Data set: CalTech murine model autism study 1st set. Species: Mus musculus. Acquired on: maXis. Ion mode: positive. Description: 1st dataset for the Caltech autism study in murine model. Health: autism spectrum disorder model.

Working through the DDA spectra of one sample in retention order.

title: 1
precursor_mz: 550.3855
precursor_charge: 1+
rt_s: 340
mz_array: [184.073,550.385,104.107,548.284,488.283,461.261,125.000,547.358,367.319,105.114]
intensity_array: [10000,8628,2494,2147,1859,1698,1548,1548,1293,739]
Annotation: [M+H]+ of LPC 20:1, C28H56NO7P (rule-based lipid annotation).
Annotated peaks: 104.107: C5H14NO+ | 125.000: C2H6O4P+ | 184.073: C5H15NO4P+ | 367.319: C23H43O3+ | 550.385: precursor

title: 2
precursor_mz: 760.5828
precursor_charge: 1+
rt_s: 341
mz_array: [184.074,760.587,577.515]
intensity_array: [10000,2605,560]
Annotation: phosphatidylcholine; PC 34:1; C42H82NO8P; [M+H]+. Sum composition; the individual chains are not resolved.
Annotated peaks: 184.074: C12H10NO+ | 577.515: C37H69O4+ | 760.587: precursor

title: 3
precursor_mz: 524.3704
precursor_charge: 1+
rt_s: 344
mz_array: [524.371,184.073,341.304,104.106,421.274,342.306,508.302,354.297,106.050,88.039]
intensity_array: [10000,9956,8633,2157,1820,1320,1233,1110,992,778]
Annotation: Level 3: LPC 18:0 | C26H54NO7P | [M+H]+.
Annotated peaks: 88.039: C3H6NO2+ | 104.106: C5H14NO+ | 106.050: C3H8NO3+ | 184.073: C5H15NO4P+ | 341.304: C21H41O3+ | 354.297: C21H40NO3+ | 524.371: precursor

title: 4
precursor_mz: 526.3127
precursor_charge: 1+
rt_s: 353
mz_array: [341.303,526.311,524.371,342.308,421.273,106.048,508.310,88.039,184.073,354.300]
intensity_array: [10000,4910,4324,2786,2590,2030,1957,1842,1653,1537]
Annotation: [M+H]+ of LPS 18:0, C24H48NO9P.
Annotated peaks: 88.039: C3H6NO2+ | 184.073: C5H15NO4P+ | 341.303: C21H41O3+ | 354.300: C21H40NO3+ | 421.273: C21H42O6P+ | 526.311: precursor

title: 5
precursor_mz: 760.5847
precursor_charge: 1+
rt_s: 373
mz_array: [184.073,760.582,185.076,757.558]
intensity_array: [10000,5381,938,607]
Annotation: Lipid: PC 34:1 (C42H82NO8P, [M+H]+).
Annotated peaks: 184.073: C5H15NO4P+ | 760.582: precursor

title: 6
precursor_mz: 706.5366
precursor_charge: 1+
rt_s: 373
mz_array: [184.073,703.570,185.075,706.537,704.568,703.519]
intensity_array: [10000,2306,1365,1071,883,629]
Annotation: Fragments are those of a phosphatidylcholine. Mass fits PC 30:0, C38H76NO8P, as [M+H]+.
Annotated peaks: 184.073: C5H15NO4P+ | 706.537: precursor

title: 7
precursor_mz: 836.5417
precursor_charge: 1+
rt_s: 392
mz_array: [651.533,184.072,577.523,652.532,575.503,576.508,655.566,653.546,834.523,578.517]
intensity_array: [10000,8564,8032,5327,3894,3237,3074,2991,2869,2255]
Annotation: Lipid: PS 40:6 (C46H78NO10P, [M+H]+).
Annotated peaks: 575.503: C37H67O4+ | 577.523: C40H67NO+• | 653.546: C43H73O4+ | 655.566: C43H75O4+

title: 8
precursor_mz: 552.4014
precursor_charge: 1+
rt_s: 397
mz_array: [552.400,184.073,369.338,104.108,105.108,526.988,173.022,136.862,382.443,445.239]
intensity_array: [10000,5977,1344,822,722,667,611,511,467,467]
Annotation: Fragments are those of a lysophosphatidylcholine. Mass fits LPC 20:0, C28H58NO7P, as [M+H]+.
Annotated peaks: 184.073: C5H15NO4P+ | 369.338: C26H43N+• | 552.400: precursor
